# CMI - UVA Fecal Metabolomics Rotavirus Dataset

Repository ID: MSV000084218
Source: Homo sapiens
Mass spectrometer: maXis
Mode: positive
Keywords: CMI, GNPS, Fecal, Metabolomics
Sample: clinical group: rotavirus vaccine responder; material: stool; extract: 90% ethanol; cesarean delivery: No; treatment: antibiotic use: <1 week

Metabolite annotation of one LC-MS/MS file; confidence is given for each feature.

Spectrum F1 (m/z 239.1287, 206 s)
105.0334 : 100 <C7H5O+>
163.0760 : 96 <C10H11O2+>
164.0796 : 12
106.0367 : 8
Assignment: C13H19O4+; most likely C13H18O4 as [M+H]+. No structure assigned. Class: Benzene and substituted derivatives.
Ranked candidates for C13H18O4 [M+H]+: 1-(2-hydroxypropoxy)propan-2-yl benzoate, CC(O)COCC(C)OC(=O)c1ccccc1 (30%) | 3-(3-hydroxypropoxy)propyl benzoate, O=C(OCCCOCCCO)c1ccccc1 (12%) | 2-(2-hydroxypropoxy)propyl benzoate, CC(O)COC(C)COC(=O)c1ccccc1 (6%) | 1-(1-hydroxypropan-2-yloxy)propan-2-yl benzoate, CC(CO)OCC(C)OC(=O)c1ccccc1 (6%) | 2-(1-hydroxypropan-2-yloxy)propyl benzoate, CC(CO)OC(C)COC(=O)c1ccccc1 (3%) | other (43%)

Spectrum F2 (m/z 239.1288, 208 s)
105.0329 : 100 <C7H5O+>
163.0760 : 98 <C10H11O2+>
164.0805 : 14
106.0378 : 6
77.0385 : 3
Assignment: C13H19O4+; most likely C13H18O4 as [M+H]+. No structure assigned. Class: Benzene and substituted derivatives.
Ranked candidates for C13H18O4 [M+H]+: 1-(2-hydroxypropoxy)propan-2-yl benzoate, CC(O)COCC(C)OC(=O)c1ccccc1 (30%) | 3-(3-hydroxypropoxy)propyl benzoate, O=C(OCCCOCCCO)c1ccccc1 (12%) | 2-(2-hydroxypropoxy)propyl benzoate, CC(O)COC(C)COC(=O)c1ccccc1 (6%) | 1-(1-hydroxypropan-2-yloxy)propan-2-yl benzoate, CC(CO)OCC(C)OC(=O)c1ccccc1 (6%) | 2-(1-hydroxypropan-2-yloxy)propyl benzoate, CC(CO)OC(C)COC(=O)c1ccccc1 (3%) | other (43%)

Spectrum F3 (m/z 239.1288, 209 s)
163.0760 : 100 <C10H11O2+>
105.0333 : 70 <C7H5O+>
164.0792 : 12
106.0363 : 5
Assignment: C13H19O4+; most likely C13H18O4 as [M+H]+. No structure assigned. Class: Benzene and substituted derivatives.
Ranked candidates for C13H18O4 [M+H]+: 1-(2-hydroxypropoxy)propan-2-yl benzoate, CC(O)COCC(C)OC(=O)c1ccccc1 (30%) | 3-(3-hydroxypropoxy)propyl benzoate, O=C(OCCCOCCCO)c1ccccc1 (12%) | 2-(2-hydroxypropoxy)propyl benzoate, CC(O)COC(C)COC(=O)c1ccccc1 (6%) | 1-(1-hydroxypropan-2-yloxy)propan-2-yl benzoate, CC(CO)OCC(C)OC(=O)c1ccccc1 (6%) | 2-(1-hydroxypropan-2-yloxy)propyl benzoate, CC(CO)OC(C)COC(=O)c1ccccc1 (3%) | other (43%)

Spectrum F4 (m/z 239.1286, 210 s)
163.0760 : 100 <C10H11O2+>
105.0333 : 71 <C7H5O+>
164.0795 : 12
106.0366 : 5
Assignment: C13H19O4+; most likely C13H18O4 as [M+H]+. No structure assigned. Class: Benzene and substituted derivatives.
Ranked candidates for C13H18O4 [M+H]+: 1-(2-hydroxypropoxy)propan-2-yl benzoate, CC(O)COCC(C)OC(=O)c1ccccc1 (30%) | 3-(3-hydroxypropoxy)propyl benzoate, O=C(OCCCOCCCO)c1ccccc1 (12%) | 2-(2-hydroxypropoxy)propyl benzoate, CC(O)COC(C)COC(=O)c1ccccc1 (6%) | 1-(1-hydroxypropan-2-yloxy)propan-2-yl benzoate, CC(CO)OCC(C)OC(=O)c1ccccc1 (6%) | 2-(1-hydroxypropan-2-yloxy)propyl benzoate, CC(CO)OC(C)COC(=O)c1ccccc1 (3%) | other (43%)

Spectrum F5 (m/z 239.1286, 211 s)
163.0760 : 100 <C10H11O2+>
105.0333 : 60 <C7H5O+>
164.0795 : 12
106.0366 : 5
Assignment: C13H19O4+; most likely C13H18O4 as [M+H]+. No structure assigned. Class: Benzene and substituted derivatives.
Ranked candidates for C13H18O4 [M+H]+: 1-(2-hydroxypropoxy)propan-2-yl benzoate, CC(O)COCC(C)OC(=O)c1ccccc1 (30%) | 3-(3-hydroxypropoxy)propyl benzoate, O=C(OCCCOCCCO)c1ccccc1 (12%) | 2-(2-hydroxypropoxy)propyl benzoate, CC(O)COC(C)COC(=O)c1ccccc1 (6%) | 1-(1-hydroxypropan-2-yloxy)propan-2-yl benzoate, CC(CO)OCC(C)OC(=O)c1ccccc1 (6%) | 2-(1-hydroxypropan-2-yloxy)propyl benzoate, CC(CO)OC(C)COC(=O)c1ccccc1 (3%) | other (43%)

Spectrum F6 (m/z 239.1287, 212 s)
163.0759 : 100 <C10H11O2+>
105.0334 : 61 <C7H5O+>
164.0795 : 11
106.0366 : 5
Assignment: C13H19O4+; most likely C13H18O4 as [M+H]+. No structure assigned. Class: Benzene and substituted derivatives.
Ranked candidates for C13H18O4 [M+H]+: 1-(2-hydroxypropoxy)propan-2-yl benzoate, CC(O)COCC(C)OC(=O)c1ccccc1 (30%) | 3-(3-hydroxypropoxy)propyl benzoate, O=C(OCCCOCCCO)c1ccccc1 (12%) | 2-(2-hydroxypropoxy)propyl benzoate, CC(O)COC(C)COC(=O)c1ccccc1 (6%) | 1-(1-hydroxypropan-2-yloxy)propan-2-yl benzoate, CC(CO)OCC(C)OC(=O)c1ccccc1 (6%) | 2-(1-hydroxypropan-2-yloxy)propyl benzoate, CC(CO)OC(C)COC(=O)c1ccccc1 (3%) | other (43%)

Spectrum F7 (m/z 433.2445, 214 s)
245.1391 : 100 <C12H21O5+>
227.1284 : 71 <C12H19O4+>
415.2349 : 45 <C21H35O8+>
125.0965 : 29 <C8H13O+>
97.1012 : 26 <C7H13+>
189.1118 : 22 <C9H17O4+>
171.1038 : 20
397.2241 : 20 <C21H33O7+>
246.1443 : 11
416.2402 : 8
83.0843 : 7
228.1326 : 6
107.0846 : 6
153.0909 : 4 <C9H13O2+>
135.0807 : 4 <C9H11O+>
398.2277 : 4
Assignment: Best ion formula, uncertain: C21H37O9+.

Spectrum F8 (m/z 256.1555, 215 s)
163.0762 : 100 <C10H11O2+>
105.0331 : 42 <C7H5O+>
117.0918 : 16 <C6H13O2+>
164.0792 : 11
197.0121 : 6
239.1295 : 4 <C13H19O4+>
106.0376 : 4
160.9910 : 4
179.0034 : 3
215.0246 : 3
Assignment: C13H22NO4+; most likely C13H18O4 as [M+NH4]+. No structure assigned. Class: Benzene and substituted derivatives.
Ranked candidates for C13H18O4 [M+NH4]+: 1-(2-hydroxypropoxy)propan-2-yl benzoate, CC(O)COCC(C)OC(=O)c1ccccc1 (28%) | 1-(1-hydroxypropan-2-yloxy)propan-2-yl benzoate, CC(CO)OCC(C)OC(=O)c1ccccc1 (9%) | 2-(2-hydroxypropoxy)propyl benzoate, CC(O)COC(C)COC(=O)c1ccccc1 (7%) | 2-(1-hydroxypropan-2-yloxy)propyl benzoate, CC(CO)OC(C)COC(=O)c1ccccc1 (3%) | other (53%)

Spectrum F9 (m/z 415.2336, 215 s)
415.2346 : 100 <C21H35O8+ (precursor)>
125.0958 : 60 <C8H13O+>
189.1127 : 48 <C9H17O4+>
171.1018 : 38 <C9H15O3+>
97.1017 : 36 <C7H13+>
227.1287 : 33 <C12H19O4+>
149.0598 : 31 <C9H9O2+>
83.0857 : 17 <C6H11+>
175.1118 : 15 <C12H15O+>
296.0971 : 14
107.0845 : 12
89.0599 : 10 <C4H9O2+>
397.2257 : 9
105.0331 : 9 <C7H5O+>
143.1077 : 8 <C8H15O2+>
81.0698 : 7 <C6H9+>
95.0856 : 7 <C7H11+>
190.1214 : 7
Assignment: The ion is C21H35O8+.

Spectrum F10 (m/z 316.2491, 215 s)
316.2495 : 100 <C17H34NO4+ (precursor)>
85.0281 : 99 <C4H5O2+>
149.0604 : 36 <C9H9O2+>
257.1757 : 19 <C14H25O4+>
105.0336 : 8 <C7H5O+>
155.1440 : 7 <C10H19O+>
86.0308 : 3
Assignment: Lipid: CAR 10:0 (C17H33NO4, [M+H]+).

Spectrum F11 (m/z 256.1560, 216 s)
163.0760 : 100 <C10H11O2+>
105.0334 : 42 <C7H5O+>
164.0782 : 22
117.0926 : 16
215.0226 : 8
245.0996 : 6
239.1324 : 6
111.0796 : 6 <C7H11O+>
106.0360 : 5
85.0272 : 5
95.0844 : 5
227.0563 : 5
181.1265 : 4
209.0481 : 4
116.9860 : 4
149.1275 : 4
101.0605 : 3
153.0914 : 3
Assignment: C13H22NO4+; most likely C13H18O4 as [M+NH4]+. No structure assigned. Class: Benzene and substituted derivatives.
Ranked candidates for C13H18O4 [M+NH4]+: 1-(2-hydroxypropoxy)propan-2-yl benzoate, CC(O)COCC(C)OC(=O)c1ccccc1 (28%) | 1-(1-hydroxypropan-2-yloxy)propan-2-yl benzoate, CC(CO)OCC(C)OC(=O)c1ccccc1 (9%) | 2-(2-hydroxypropoxy)propyl benzoate, CC(O)COC(C)COC(=O)c1ccccc1 (7%) | 2-(1-hydroxypropan-2-yloxy)propyl benzoate, CC(CO)OC(C)COC(=O)c1ccccc1 (3%) | other (53%)

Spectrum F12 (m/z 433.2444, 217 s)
227.1291 : 100 <C12H19O4+>
415.2320 : 73 <C21H35O8+>
245.1404 : 55
125.0954 : 43 <C8H13O+>
97.1006 : 26 <C7H13+>
397.2236 : 24 <C21H33O7+>
235.1339 : 19 <C14H19O3+>
171.1026 : 19 <C9H15O3+>
228.1346 : 16
189.1146 : 14
107.0843 : 11
416.2387 : 11 <C21H36O8+•>
83.0855 : 9 <C6H11+>
377.1555 : 7
246.1443 : 7
175.1115 : 7 <C12H15O+>
135.0801 : 6 <C9H11O+>
417.2461 : 5
Assignment: Best ion formula, uncertain: C21H37O9+.

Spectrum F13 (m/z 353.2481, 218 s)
353.2491 : 100 <C24H33O2+ (precursor)>
271.1697 : 72 <C18H23O2+>
245.1550 : 53 <C16H21O2+>
235.1413 : 38
351.2184 : 33
143.0850 : 31 <C11H11+>
157.1035 : 29
335.2370 : 29 <C24H31O+>
169.0997 : 27
185.1321 : 26 <C14H17+>
253.1607 : 26
195.1177 : 25 <C15H15+>
183.1188 : 24
317.2252 : 23 <C24H29+>
155.0848 : 22 <C12H11+>
145.0983 : 20
199.1490 : 18 <C15H19+>
297.1853 : 18 <C20H25O2+>
Assignment: The ion is C24H33O2+. Class: Steroids and steroid derivatives.

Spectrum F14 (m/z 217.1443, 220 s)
125.0963 : 100 <C8H13O+>
217.1448 : 83 <C11H21O4+ (precursor)>
97.1012 : 45 <C7H13+>
153.0918 : 35 <C9H13O2+>
135.0812 : 28 <C9H11O+>
199.1342 : 28 <C11H19O3+>
171.1379 : 27 <C10H19O2+>
107.0852 : 25 <C8H11+>
83.0848 : 15 <C6H11+>
171.1015 : 12 <C9H15O3+>
189.1121 : 9 <C9H17O4+>
143.1059 : 7 <C8H15O2+>
93.0697 : 7 <C7H9+>
126.0986 : 6
79.0542 : 6 <C6H7+>
200.1396 : 4
81.0694 : 4
98.1044 : 3
Assignment: The ion is C11H21O4+.

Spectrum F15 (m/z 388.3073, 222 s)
388.3076 : 100 <C21H42NO5+ (precursor)>
85.0283 : 36 <C4H5O2+>
311.2236 : 23 <C18H31O4+>
386.2840 : 5
155.1059 : 5 <C9H15O2+>
209.1873 : 4
109.1022 : 4 <C8H13+>
189.1172 : 4
123.1158 : 4
386.2262 : 3
79.0529 : 3
371.2696 : 3
279.1924 : 3
211.1304 : 3
161.1313 : 3
368.2663 : 3
125.0965 : 3 <C8H13O+>
107.0894 : 2
Assignment: The ion is C21H42NO5+.

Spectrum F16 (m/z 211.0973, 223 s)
149.0604 : 100 <C9H9O2+>
105.0332 : 59 <C7H5O+>
193.1203 : 23
81.0704 : 8 <C6H9+>
105.0686 : 7
177.0460 : 5
178.0942 : 5
114.0910 : 5
150.0601 : 5
99.0442 : 5 <C5H7O2+>
201.0557 : 5
211.0963 : 5 <C11H15O4+ (precursor)>
82.0342 : 4
107.0485 : 4 <C7H7O+>
141.0448 : 4
193.0956 : 4
134.0574 : 4
135.1143 : 4
Assignment: C11H15O4+; most likely C11H14O4 as [M+H]+. No structure assigned.
Ranked candidates for C11H14O4 [M+H]+: 2-(2-Hydroxyethoxy)ethyl benzoate, O=C(OCCOCCO)c1ccccc1 (38%) | 2-(methoxymethoxy)ethyl benzoate, COCOCCOC(=O)c1ccccc1 (8%) | other (54%)

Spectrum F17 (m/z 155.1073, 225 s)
109.1013 : 100 <C8H13+>
137.0957 : 21 <C9H13O+>
155.1083 : 20 <C9H15O2+ (precursor)>
110.1047 : 7
95.0858 : 6 <C7H11+>
81.0328 : 5 <C5H5O+>
95.0476 : 4
81.0698 : 4
Assignment: The ion is C9H15O2+.

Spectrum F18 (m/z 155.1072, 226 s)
109.1015 : 100 <C8H13+>
137.0968 : 22 <C9H13O+>
155.1078 : 18 <C9H15O2+ (precursor)>
95.0848 : 10 <C7H11+>
110.1055 : 6
81.0329 : 6 <C5H5O+>
93.0696 : 5 <C7H9+>
81.0696 : 3
95.0491 : 3
Assignment: The ion is C9H15O2+.

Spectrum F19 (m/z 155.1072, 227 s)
109.1014 : 100 <C8H13+>
137.0967 : 32 <C9H13O+>
155.1072 : 15 <C9H15O2+ (precursor)>
110.1052 : 11
81.0324 : 7
95.0489 : 7 <C6H7O+>
95.0840 : 5
Assignment: The ion is C9H15O2+.

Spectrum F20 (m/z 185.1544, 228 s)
95.0858 : 100 <C7H11+>
141.1283 : 50 <C9H17O+>
93.0687 : 36
113.0961 : 30 <C7H13O+>
84.9595 : 22
85.1009 : 20 <C6H13+>
97.0655 : 16 <C6H9O+>
139.1110 : 13 <C9H15O+>
123.1228 : 11
167.0254 : 10
99.0458 : 10
114.9449 : 10
134.0662 : 10
97.1026 : 8
153.0710 : 8
84.0878 : 8
85.0664 : 8
121.1024 : 8
Assignment: C11H21O2+; most likely C11H20O2 as [M+H]+. No structure assigned.
Ranked candidates for C11H20O2 [M+H]+: Ethyl 3-cyclohexylpropanoate, CCOC(=O)CCC1CCCCC1 (44%) | 2,3,6-trimethyl-1,4-dioxaspiro[4.5]decane, CC1OC2(CCCCC2C)OC1C (5%) | other (51%)

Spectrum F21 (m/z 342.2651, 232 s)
85.0284 : 100 <C4H5O2+>
342.2635 : 88 <C19H36NO4+ (precursor)>
163.0749 : 23 <C10H11O2+>
149.0605 : 14 <C9H9O2+>
240.2341 : 9
283.1923 : 8 <C16H27O4+>
144.0970 : 7
283.1728 : 7
105.0356 : 6
83.0856 : 6 <C6H11+>
139.1088 : 5
150.0634 : 5
243.0636 : 5
107.0490 : 4 <C7H7O+>
225.1672 : 4
316.1737 : 4
323.1842 : 4
122.1043 : 4
Assignment: The ion is C19H36NO4+. Class: Fatty Acyls.

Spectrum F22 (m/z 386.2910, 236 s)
386.2914 : 100 <C21H40NO5+ (precursor)>
183.1754 : 12 <C12H23O+>
95.0851 : 11 <C7H11+>
109.1015 : 7 <C8H13+>
165.1643 : 4 <C12H21+>
83.0851 : 4 <C6H11+>
81.0693 : 3 <C6H9+>
327.2178 : 3 <C18H31O5+>
85.0277 : 3 <C4H5O2+>
144.1009 : 2
123.1162 : 2 <C9H15+>
184.1791 : 1
97.1000 : 1
110.1040 : 1
105.0702 : 1 <C8H9+>
93.0704 : 1 <C7H9+>
96.0880 : 1
145.0507 : 1 <C6H9O4+>
Assignment: The ion is C21H40NO5+.

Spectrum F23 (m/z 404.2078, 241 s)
105.0699 : 100 <C8H9+>
121.0648 : 47 <C8H9O+>
93.0701 : 13 <C7H9+>
267.1241 : 12 <C14H19O5+>
129.0552 : 9 <C6H9O3+>
147.0658 : 9 <C6H11O4+>
106.0734 : 5
387.1814 : 5 <C22H27O6+>
91.0518 : 5
122.0663 : 5
111.0448 : 5 <C6H7O2+>
83.0475 : 4
Assignment: C22H30NO6+; most likely C22H26O6 as [M+NH4]+. No structure assigned.
Ranked candidates for C22H26O6 [M+NH4]+: Cc1ccc(C2OC3COC(c4ccc(C)cc4)OC3C(C(O)CO)O2)cc1 (47%) | Cc1ccc(C2OCC(C(O)C(O)C3COC(c4ccc(C)cc4)O3)O2)cc1 (9%) | Cc1ccccc1C1OC2COC(c3ccccc3C)OC2C(C(O)CO)O1 (4%) | Cc1ccc(C2OCC(C3OC(c4ccc(C)cc4)OC3C(O)CO)O2)cc1 (3%) | other (37%)

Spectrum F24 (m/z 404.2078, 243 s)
105.0700 : 100 <C8H9+>
121.0658 : 47 <C8H9O+>
267.1260 : 11 <C17H17NO2+•>
93.0691 : 10 <C7H9+>
129.0550 : 8 <C6H9O3+>
147.0675 : 6
106.0750 : 5
387.1729 : 4
91.0549 : 4
235.0784 : 3
122.0665 : 3
203.1184 : 3
Assignment: C22H30NO6+; most likely C22H26O6 as [M+NH4]+. No structure assigned.
Ranked candidates for C22H26O6 [M+NH4]+: Cc1ccc(C2OC3COC(c4ccc(C)cc4)OC3C(C(O)CO)O2)cc1 (47%) | Cc1ccc(C2OCC(C(O)C(O)C3COC(c4ccc(C)cc4)O3)O2)cc1 (9%) | Cc1ccccc1C1OC2COC(c3ccccc3C)OC2C(C(O)CO)O1 (4%) | Cc1ccc(C2OCC(C3OC(c4ccc(C)cc4)OC3C(O)CO)O2)cc1 (3%) | other (37%)

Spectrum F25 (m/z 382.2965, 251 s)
382.2973 : 100 <C22H40NO4+ (precursor)>
85.0286 : 27 <C4H5O2+>
109.1018 : 12 <C8H13+>
139.1140 : 5
123.1158 : 4
323.2211 : 4 <C19H31O4+>
207.1505 : 4
344.2719 : 4
255.1628 : 4
197.0672 : 3
267.1505 : 3
144.1008 : 3
250.1413 : 3
165.1294 : 3
345.1288 : 3
277.1840 : 3
159.1110 : 3
274.2212 : 3
Assignment: Level 3: CAR 15:2 | C22H39NO4 | [M+H]+. Double-bond position and branching are not determined.

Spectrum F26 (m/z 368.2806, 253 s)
368.2794 : 100 <C21H38NO4+ (precursor)>
85.0279 : 62 <C4H5O2+>
135.0193 : 14
366.1383 : 11
144.1028 : 8 <C7H14NO2+>
189.1642 : 7 <C14H21+>
121.1014 : 7 <C9H13+>
109.1004 : 6 <C8H13+>
309.2084 : 5
119.0873 : 5
135.1147 : 4
81.0692 : 4 <C6H9+>
123.1140 : 4
93.0691 : 4 <C7H9+>
112.1198 : 3
191.0818 : 3
247.0834 : 3
176.0833 : 3
Assignment: Fragments are those of a acylcarnitine. Mass fits CAR 14:2, C21H37NO4, as [M+H]+.

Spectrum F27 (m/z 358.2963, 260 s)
358.2962 : 100 <C20H40NO4+ (precursor)>
85.0279 : 63 <C4H5O2+>
299.2227 : 12 <C17H31O4+>
163.0749 : 10 <C10H11O2+>
105.0333 : 6 <C7H5O+>
144.1020 : 6 <C7H14NO2+>
197.1925 : 4
113.1337 : 3
175.1482 : 2
86.0327 : 2
335.1563 : 2
83.0858 : 2
135.1155 : 2
Assignment: Lipid: CAR 13:0 (C20H39NO4, [M+H]+).

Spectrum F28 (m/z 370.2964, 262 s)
370.2961 : 100 <C21H40NO4+ (precursor)>
85.0285 : 89 <C4H5O2+>
311.2178 : 15
107.0883 : 7
227.1325 : 7
144.1055 : 5
241.0783 : 5
125.0939 : 4
241.1481 : 4
276.2002 : 4
161.1348 : 4
81.0675 : 4
86.0966 : 4 <C5H12N+>
204.1532 : 4
84.0837 : 3
111.0828 : 3
193.1239 : 3
249.2180 : 3
Assignment: The ion is C21H40NO4+.

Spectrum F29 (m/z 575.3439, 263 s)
227.1285 : 100 <C12H19O4+>
387.2375 : 65 <C20H35O7+>
557.3342 : 47 <C29H49O10+>
369.2280 : 40 <C20H33O6+>
415.2300 : 34
539.3260 : 34
337.1064 : 33
245.1397 : 32 <C12H21O5+>
261.1085 : 31
97.1015 : 30 <C7H13+>
189.1125 : 29 <C9H17O4+>
125.0963 : 28 <C8H13O+>
399.2353 : 21
388.2491 : 15
171.0998 : 15
558.3377 : 15
365.1454 : 14 <C15H25O10+>
229.1418 : 14
Assignment: C29H51O11+; most likely C29H50O11 as [M+H]+. No structure assigned. Class: Glycerolipids.
